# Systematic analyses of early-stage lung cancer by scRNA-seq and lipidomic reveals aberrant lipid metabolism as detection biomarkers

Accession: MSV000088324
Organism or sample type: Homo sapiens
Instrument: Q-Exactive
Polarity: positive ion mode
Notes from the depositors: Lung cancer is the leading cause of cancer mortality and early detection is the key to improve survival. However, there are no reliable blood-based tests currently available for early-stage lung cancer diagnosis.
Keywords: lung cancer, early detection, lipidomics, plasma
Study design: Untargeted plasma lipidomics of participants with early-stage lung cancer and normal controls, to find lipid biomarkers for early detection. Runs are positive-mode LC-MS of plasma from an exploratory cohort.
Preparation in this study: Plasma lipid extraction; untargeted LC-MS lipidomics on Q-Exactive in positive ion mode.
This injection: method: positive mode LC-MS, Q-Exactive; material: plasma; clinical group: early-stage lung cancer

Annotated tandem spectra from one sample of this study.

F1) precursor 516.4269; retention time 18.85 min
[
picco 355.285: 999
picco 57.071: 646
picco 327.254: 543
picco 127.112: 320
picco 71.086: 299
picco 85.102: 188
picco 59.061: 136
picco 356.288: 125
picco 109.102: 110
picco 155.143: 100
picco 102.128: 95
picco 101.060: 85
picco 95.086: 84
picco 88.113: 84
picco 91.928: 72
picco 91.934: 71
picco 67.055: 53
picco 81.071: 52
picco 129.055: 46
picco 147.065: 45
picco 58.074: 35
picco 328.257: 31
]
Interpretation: C29H58NO6+; most likely C29H54O6 as [M+NH4]+. No structure assigned. Confidence 0.95.
Annotated peaks: 57.071 C4H9+; 67.055 C5H7+; 71.086 C5H11+; 81.071 C6H9+; 85.102 C6H13+; 95.086 C7H11+; 101.060 C5H9O2+; 109.102 C8H13+; 127.112 C8H15O+; 129.055 C6H9O3+; 147.065 C6H11O4+; 155.143 C10H19O+; 327.254 C19H35O4+; 355.285 C21H39O4+

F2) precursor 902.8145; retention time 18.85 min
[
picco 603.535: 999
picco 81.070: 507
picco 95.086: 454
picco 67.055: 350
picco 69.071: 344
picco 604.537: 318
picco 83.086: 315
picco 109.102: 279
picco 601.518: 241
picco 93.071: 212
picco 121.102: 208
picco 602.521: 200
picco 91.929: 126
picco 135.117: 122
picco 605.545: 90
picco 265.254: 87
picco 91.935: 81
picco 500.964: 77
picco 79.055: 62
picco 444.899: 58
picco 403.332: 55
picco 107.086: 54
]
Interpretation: Composition C57H108NO6+; not identified further. Confidence 1.00.
Annotated peaks: 67.055 C5H7+; 69.071 C5H9+; 79.055 C6H7+; 81.070 C6H9+; 83.086 C6H11+; 93.071 C7H9+; 95.086 C7H11+; 107.086 C8H11+; 109.102 C8H13+; 121.102 C9H13+; 135.117 C10H15+; 265.254 C18H33O+; 601.518 C39H69O4+; 602.521 C38H68NO4+; 603.535 C39H71O4+

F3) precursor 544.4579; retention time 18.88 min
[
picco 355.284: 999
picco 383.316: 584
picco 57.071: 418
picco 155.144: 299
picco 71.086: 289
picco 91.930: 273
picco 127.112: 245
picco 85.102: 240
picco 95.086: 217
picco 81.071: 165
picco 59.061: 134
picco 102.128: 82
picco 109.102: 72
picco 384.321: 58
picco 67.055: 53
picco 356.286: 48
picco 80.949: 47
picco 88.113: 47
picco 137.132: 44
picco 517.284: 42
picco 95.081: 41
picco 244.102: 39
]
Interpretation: C31H62NO6+; most likely C31H58O6 as [M+NH4]+. No structure assigned. Confidence 0.98.
Annotated peaks: 57.071 C4H9+; 67.055 C5H7+; 71.086 C5H11+; 81.071 C6H9+; 85.102 C6H13+; 95.086 C7H11+; 109.102 C8H13+; 127.112 C8H15O+; 137.132 C10H17+; 155.144 C10H19O+; 355.284 C21H39O4+; 383.316 C23H43O4+

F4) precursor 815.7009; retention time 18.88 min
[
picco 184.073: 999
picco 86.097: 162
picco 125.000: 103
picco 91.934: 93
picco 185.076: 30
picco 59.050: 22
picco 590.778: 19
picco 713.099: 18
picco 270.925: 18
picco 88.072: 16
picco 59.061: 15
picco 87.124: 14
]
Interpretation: [M+H]+ of SM 42:1;O2, C47H95N2O6P (rule-based lipid annotation).
Annotated peaks: 86.097 C5H12N+; 125.000 C2H6O4P+

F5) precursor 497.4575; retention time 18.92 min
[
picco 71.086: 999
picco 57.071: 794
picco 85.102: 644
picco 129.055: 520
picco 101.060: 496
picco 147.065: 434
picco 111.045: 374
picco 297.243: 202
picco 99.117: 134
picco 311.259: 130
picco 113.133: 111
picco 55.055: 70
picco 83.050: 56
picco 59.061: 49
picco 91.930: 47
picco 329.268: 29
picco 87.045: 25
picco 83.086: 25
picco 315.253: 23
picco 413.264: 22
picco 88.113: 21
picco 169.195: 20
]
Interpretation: Composition C31H61O4+; not identified further. Confidence 0.98.
Annotated peaks: 55.055 C4H7+; 57.071 C4H9+; 71.086 C5H11+; 83.050 C5H7O+; 85.102 C6H13+; 99.117 C7H15+; 101.060 C5H9O2+; 111.045 C6H7O2+; 113.133 C8H17+; 129.055 C6H9O3+; 147.065 C6H11O4+; 297.243 C18H33O3+; 311.259 C19H35O3+

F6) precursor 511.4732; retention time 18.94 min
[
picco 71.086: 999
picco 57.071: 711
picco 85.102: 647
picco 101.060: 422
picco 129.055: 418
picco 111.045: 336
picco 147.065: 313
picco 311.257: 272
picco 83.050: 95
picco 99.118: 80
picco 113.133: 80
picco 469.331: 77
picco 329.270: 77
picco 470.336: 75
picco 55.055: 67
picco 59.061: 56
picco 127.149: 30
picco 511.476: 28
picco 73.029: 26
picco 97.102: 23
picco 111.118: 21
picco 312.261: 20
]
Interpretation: Composition C32H63O4+; not identified further. Confidence 0.99.
Annotated peaks: 55.055 C4H7+; 57.071 C4H9+; 71.086 C5H11+; 83.050 C5H7O+; 85.102 C6H13+; 99.118 C7H15+; 101.060 C5H9O2+; 111.045 C6H7O2+; 113.133 C8H17+; 129.055 C6H9O3+; 147.065 C6H11O4+; 311.257 C19H35O3+; 329.270 C19H37O4+; 511.476 precursor

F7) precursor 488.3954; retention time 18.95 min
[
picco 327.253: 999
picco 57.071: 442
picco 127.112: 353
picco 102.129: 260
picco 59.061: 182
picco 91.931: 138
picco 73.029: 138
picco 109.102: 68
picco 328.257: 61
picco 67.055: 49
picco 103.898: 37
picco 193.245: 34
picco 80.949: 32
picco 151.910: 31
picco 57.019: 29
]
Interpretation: Composition C27H54NO6+; not identified further. Confidence 1.00.
Annotated peaks: 57.071 C4H9+; 67.055 C5H7+; 73.029 C3H5O2+; 109.102 C8H13+; 127.112 C8H15O+; 327.253 C19H35O4+

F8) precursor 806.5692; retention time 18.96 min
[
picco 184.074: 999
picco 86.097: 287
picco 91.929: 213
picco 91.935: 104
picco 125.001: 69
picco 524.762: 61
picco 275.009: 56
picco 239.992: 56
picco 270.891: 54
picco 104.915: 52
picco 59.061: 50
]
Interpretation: Lipid: PC 38:6 (C46H80NO8P, [M+H]+).
Annotated peaks: 86.097 C5H12N+; 125.001 C2H6O4P+; 239.992 C5H7NO8P+

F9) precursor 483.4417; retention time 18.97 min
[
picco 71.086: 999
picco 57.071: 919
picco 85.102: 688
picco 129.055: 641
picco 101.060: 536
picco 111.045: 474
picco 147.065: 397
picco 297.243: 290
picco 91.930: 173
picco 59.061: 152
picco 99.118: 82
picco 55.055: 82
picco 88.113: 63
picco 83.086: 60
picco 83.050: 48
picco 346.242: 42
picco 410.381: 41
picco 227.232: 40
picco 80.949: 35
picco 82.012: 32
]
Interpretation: C30H59O4+; most likely C30H58O4 as [M+H]+. No structure assigned. Confidence 0.98.
Annotated peaks: 55.055 C4H7+; 57.071 C4H9+; 71.086 C5H11+; 83.050 C5H7O+; 83.086 C6H11+; 85.102 C6H13+; 99.118 C7H15+; 101.060 C5H9O2+; 111.045 C6H7O2+; 129.055 C6H9O3+; 147.065 C6H11O4+; 297.243 C18H33O3+
Possible structures for C30H58O4 [M+H]+ (probability): bis(10-methylundecyl) hexanedioate, CC(C)CCCCCCCCCOC(=O)CCCCC(=O)OCCCCCCCCCC(C)C (0.24); didodecyl hexanedioate, CCCCCCCCCCCCOC(=O)CCCCC(=O)OCCCCCCCCCCCC (0.09); bis(2-ethyldecyl) hexanedioate, CCCCCCCCC(CC)COC(=O)CCCCC(=O)OCC(CC)CCCCCCCC (0.05); bis(2-butyloctyl) hexanedioate, CCCCCCC(CCCC)COC(=O)CCCCC(=O)OCC(CCCC)CCCCCC (0.04); other (0.58)

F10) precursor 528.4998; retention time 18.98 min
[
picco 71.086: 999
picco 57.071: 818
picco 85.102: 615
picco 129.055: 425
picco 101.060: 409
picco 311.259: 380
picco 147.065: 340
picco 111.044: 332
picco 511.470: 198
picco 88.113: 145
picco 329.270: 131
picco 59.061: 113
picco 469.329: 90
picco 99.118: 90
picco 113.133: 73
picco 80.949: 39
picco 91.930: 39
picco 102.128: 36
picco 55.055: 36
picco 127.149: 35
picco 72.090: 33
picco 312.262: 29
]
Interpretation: Composition C32H66NO4+; not identified further. Confidence 1.00.
Annotated peaks: 57.071 C4H9+; 71.086 C5H11+; 85.102 C6H13+; 99.118 C7H15+; 101.060 C5H9O2+; 111.044 C6H7O2+; 113.133 C8H17+; 129.055 C6H9O3+; 147.065 C6H11O4+; 329.270 C19H37O4+

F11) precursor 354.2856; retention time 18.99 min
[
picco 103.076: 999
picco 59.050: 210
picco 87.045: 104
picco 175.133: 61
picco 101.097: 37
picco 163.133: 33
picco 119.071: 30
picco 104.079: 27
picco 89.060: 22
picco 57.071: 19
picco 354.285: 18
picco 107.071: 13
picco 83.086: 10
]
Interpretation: C17H40NO6+; most likely C17H36O6 as [M+NH4]+. No structure assigned. Likely class: Organooxygen compounds. Confidence 0.95.
Annotated peaks: 59.050 C3H7O+; 87.045 C4H7O2+; 103.076 C5H11O2+; 175.133 C9H19O3+; 354.285 precursor
Possible structures for C17H36O6 [M+NH4]+ (probability): CCCCOCCOCCOCOCCOCCOCCCC (0.42); other (0.58)

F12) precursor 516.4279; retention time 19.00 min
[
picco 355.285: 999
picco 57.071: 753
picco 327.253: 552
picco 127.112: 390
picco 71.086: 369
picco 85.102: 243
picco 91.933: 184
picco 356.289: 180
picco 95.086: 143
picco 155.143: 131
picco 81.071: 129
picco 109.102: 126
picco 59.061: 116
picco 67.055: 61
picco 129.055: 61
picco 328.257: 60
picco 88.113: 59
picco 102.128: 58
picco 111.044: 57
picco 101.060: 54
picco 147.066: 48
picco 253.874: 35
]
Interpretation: C29H58NO6+; most likely C29H54O6 as [M+NH4]+. No structure assigned. Confidence 0.96.
Annotated peaks: 57.071 C4H9+; 67.055 C5H7+; 71.086 C5H11+; 81.071 C6H9+; 85.102 C6H13+; 95.086 C7H11+; 101.060 C5H9O2+; 109.102 C8H13+; 111.044 C6H7O2+; 127.112 C8H15O+; 129.055 C6H9O3+; 147.066 C6H11O4+; 155.143 C10H19O+; 327.253 C19H35O4+; 355.285 C21H39O4+
